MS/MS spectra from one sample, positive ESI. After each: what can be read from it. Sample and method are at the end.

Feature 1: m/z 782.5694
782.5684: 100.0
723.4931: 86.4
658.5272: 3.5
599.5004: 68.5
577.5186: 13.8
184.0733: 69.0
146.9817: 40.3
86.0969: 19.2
Peaks explained: 723.4931 C39H73NaO8P+, 599.5004 C37H68NaO4+. Lipid PC 34:1 (C42H82NO8P, [M+Na]+); chains and positions are not fixed. (p = 0.95). Observed at 14.9 min.

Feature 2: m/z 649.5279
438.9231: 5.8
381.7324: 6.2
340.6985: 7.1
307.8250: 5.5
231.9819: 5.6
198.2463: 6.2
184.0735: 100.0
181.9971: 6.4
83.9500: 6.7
sphingomyelin; SM 30:0;O2; C35H73N2O6P; [M+H]+. Observed at 14.8 min.

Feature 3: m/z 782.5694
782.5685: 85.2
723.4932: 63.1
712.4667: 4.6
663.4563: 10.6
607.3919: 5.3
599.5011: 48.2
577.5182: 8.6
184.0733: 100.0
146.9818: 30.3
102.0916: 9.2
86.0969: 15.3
The ion is C42H82NNaO8P+. Likely class: Glycerophospholipids. (p = 0.97). Observed at 15.0 min.

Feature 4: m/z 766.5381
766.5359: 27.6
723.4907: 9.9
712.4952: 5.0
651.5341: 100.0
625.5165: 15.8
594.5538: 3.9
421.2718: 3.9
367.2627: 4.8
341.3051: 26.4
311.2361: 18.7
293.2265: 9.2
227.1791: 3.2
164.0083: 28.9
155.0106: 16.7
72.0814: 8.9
The ion is C43H77NO8P+. (p = 0.97). Observed at 14.7 min.

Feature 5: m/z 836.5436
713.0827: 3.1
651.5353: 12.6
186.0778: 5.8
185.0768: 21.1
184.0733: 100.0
C46H79NO10P+; most likely C46H78NO10P as [M+H]+. No structure assigned. Likely class: Glycerophospholipids. (p = 0.96). Observed at 14.8 min.

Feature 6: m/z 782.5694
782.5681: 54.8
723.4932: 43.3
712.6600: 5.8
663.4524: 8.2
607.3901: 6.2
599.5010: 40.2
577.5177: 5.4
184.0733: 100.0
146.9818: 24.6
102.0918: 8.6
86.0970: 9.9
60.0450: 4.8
Fragment formulas: 723.4932 C39H73NaO8P+, 599.5010 C37H68NaO4+, 577.5177 C35H70NaO4+, 146.9818 C2H5NaO4P+, 102.0918 C5H12NO+, 86.0970 C5H12N+. The ion is C42H82NNaO8P+. Likely class: Glycerophospholipids. (p = 0.97). Observed at 15.1 min.

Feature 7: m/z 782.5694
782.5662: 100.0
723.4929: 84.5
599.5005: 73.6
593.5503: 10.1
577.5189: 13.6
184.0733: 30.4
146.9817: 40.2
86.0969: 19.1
Peaks explained: 723.4929 C39H73NaO8P+, 599.5005 C37H68NaO4+. Lipid PC 34:1 (C42H82NO8P, [M+Na]+); chains and positions are not fixed. (p = 0.95). Observed at 14.6 min.

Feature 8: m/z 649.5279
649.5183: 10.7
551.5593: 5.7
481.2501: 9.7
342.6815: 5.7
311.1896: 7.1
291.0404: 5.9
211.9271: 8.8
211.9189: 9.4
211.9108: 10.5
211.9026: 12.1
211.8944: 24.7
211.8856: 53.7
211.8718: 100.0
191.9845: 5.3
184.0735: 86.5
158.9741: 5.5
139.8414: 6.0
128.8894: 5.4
Level 3: SM 30:0;O2 | C35H73N2O6P | [M+H]+. Observed at 14.5 min.

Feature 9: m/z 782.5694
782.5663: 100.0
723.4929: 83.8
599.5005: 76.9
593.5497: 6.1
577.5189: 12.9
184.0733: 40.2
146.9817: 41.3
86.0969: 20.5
Lipid PC 34:1 (C42H82NO8P, [M+Na]+); chains and positions are not fixed. (p = 0.95). Observed at 14.7 min.

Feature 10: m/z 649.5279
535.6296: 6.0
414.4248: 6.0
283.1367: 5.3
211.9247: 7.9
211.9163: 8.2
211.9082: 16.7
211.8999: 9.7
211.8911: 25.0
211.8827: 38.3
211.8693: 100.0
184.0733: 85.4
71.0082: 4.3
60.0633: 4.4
[M+H]+ of SM 30:0;O2, C35H73N2O6P (rule-based lipid annotation). Observed at 14.9 min.

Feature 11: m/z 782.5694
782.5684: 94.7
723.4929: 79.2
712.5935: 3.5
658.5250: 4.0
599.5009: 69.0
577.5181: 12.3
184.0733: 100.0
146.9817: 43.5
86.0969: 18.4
The ion is C42H82NNaO8P+. Likely class: Glycerophospholipids. (p = 0.97). Observed at 15.0 min.

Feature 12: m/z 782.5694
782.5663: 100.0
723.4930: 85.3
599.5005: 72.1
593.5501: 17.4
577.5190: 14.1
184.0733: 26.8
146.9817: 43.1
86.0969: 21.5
Fragment formulas: 723.4930 C39H73NaO8P+, 599.5005 C37H68NaO4+. Lipid PC 34:1 (C42H82NO8P, [M+Na]+); chains and positions are not fixed. (p = 0.95). Observed at 14.6 min.

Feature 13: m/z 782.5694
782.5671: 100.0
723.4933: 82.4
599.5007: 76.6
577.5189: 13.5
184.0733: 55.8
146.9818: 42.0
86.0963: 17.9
Lipid PC 34:1 (C42H82NO8P, [M+Na]+); chains and positions are not fixed. (p = 0.95). Observed at 14.8 min.

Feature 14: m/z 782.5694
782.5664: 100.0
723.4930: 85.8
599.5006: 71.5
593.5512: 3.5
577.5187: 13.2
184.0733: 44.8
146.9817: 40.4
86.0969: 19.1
Peaks explained: 723.4930 C39H73NaO8P+, 599.5006 C37H68NaO4+. Lipid PC 34:1 (C42H82NO8P, [M+Na]+); chains and positions are not fixed. (p = 0.95). Observed at 14.7 min.

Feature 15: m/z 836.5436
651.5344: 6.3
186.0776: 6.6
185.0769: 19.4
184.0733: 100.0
C46H79NO10P+; most likely C46H78NO10P as [M+H]+. No structure assigned. (p = 0.96). Observed at 14.7 min.

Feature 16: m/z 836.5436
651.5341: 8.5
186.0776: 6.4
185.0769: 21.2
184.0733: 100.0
C46H79NO10P+; most likely C46H78NO10P as [M+H]+. No structure assigned. Likely class: Glycerophospholipids. (p = 0.96). Observed at 14.8 min.

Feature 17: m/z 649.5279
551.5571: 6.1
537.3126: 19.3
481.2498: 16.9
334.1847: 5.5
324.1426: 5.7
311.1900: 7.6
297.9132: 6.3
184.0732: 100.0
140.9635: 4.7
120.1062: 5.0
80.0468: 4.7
sphingomyelin; SM 30:0;O2; C35H73N2O6P; [M+H]+. Only the total of carbons and double bonds is known. Observed at 14.6 min.

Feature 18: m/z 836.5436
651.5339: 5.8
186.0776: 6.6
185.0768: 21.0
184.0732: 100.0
C46H79NO10P+; most likely C46H78NO10P as [M+H]+. No structure assigned. Likely class: Glycerophospholipids. (p = 0.96). Observed at 14.5 min.

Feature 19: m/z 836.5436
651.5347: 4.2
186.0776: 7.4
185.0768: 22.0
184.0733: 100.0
C46H79NO10P+; most likely C46H78NO10P as [M+H]+. No structure assigned. Likely class: Glycerophospholipids. (p = 0.96). Observed at 14.5 min.

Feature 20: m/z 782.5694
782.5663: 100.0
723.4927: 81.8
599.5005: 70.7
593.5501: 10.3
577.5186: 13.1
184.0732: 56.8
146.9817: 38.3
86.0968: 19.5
Lipid PC 34:1 (C42H82NO8P, [M+Na]+); chains and positions are not fixed. (p = 0.95). Observed at 14.5 min.

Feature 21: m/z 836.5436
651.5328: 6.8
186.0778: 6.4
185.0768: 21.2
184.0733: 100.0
C46H79NO10P+; most likely C46H78NO10P as [M+H]+. No structure assigned. Likely class: Glycerophospholipids. (p = 0.96). Observed at 14.6 min.

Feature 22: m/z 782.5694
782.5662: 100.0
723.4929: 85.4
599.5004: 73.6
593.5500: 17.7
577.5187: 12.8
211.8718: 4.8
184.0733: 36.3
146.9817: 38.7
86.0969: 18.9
Assigned ions: 723.4929 C39H73NaO8P+, 599.5004 C37H68NaO4+, 146.9817 C2H5NaO4P+, 86.0969 C5H12N+. Lipid PC 34:1 (C42H82NO8P, [M+Na]+); chains and positions are not fixed. (p = 0.94). Observed at 14.5 min.

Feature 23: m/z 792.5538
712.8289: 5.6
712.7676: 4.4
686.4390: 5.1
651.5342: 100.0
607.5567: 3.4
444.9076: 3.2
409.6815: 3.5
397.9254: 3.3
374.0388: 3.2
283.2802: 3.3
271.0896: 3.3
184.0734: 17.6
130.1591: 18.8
The ion is C45H79NO8P+. Likely class: Glycerophospholipids. (p = 0.98). Observed at 15.0 min.

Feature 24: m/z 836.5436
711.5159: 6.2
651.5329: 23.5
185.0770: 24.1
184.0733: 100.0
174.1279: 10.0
C46H79NO10P+; most likely C46H78NO10P as [M+H]+. No structure assigned. Likely class: Glycerophospholipids. (p = 0.95). Observed at 15.1 min.

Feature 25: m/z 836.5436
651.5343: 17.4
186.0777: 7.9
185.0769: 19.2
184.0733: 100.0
C46H79NO10P+; most likely C46H78NO10P as [M+H]+. No structure assigned. Likely class: Glycerophospholipids. (p = 0.97). Observed at 14.9 min.

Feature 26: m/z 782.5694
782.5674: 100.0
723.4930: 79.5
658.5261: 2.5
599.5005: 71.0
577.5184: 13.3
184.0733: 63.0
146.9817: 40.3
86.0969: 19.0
Lipid PC 34:1 (C42H82NO8P, [M+Na]+); chains and positions are not fixed. (p = 0.95). Observed at 14.8 min.

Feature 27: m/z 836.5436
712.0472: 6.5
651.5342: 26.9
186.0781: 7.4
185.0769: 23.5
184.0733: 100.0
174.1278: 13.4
C46H79NO10P+; most likely C46H78NO10P as [M+H]+. No structure assigned. Likely class: Glycerophospholipids. (p = 0.94). Observed at 15.0 min.

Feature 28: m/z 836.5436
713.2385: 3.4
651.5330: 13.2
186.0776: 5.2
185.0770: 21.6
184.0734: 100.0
C46H79NO10P+; most likely C46H78NO10P as [M+H]+. No structure assigned. (p = 0.96). Observed at 14.9 min.

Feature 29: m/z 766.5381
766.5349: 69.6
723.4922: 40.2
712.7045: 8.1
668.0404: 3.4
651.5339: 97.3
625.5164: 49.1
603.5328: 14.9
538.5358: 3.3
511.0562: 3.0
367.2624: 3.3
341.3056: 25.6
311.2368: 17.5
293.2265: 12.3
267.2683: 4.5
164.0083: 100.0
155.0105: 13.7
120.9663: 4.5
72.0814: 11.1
Fragment formulas: 341.3056 C21H41O3+, 311.2368 C22H31O+. Fragments are those of a phosphatidylethanolamine. Mass fits PE 38:5, C43H76NO8P, as [M+H]+. Observed at 14.7 min.

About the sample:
Organism: Saccharomyces cerevisiae
MS platform: Q Exactive
This injection: material: yeast lipid extract spiked with target lipid standards; method: LC-MS PRM, Q Exactive HF, C18 reverse phase
Title: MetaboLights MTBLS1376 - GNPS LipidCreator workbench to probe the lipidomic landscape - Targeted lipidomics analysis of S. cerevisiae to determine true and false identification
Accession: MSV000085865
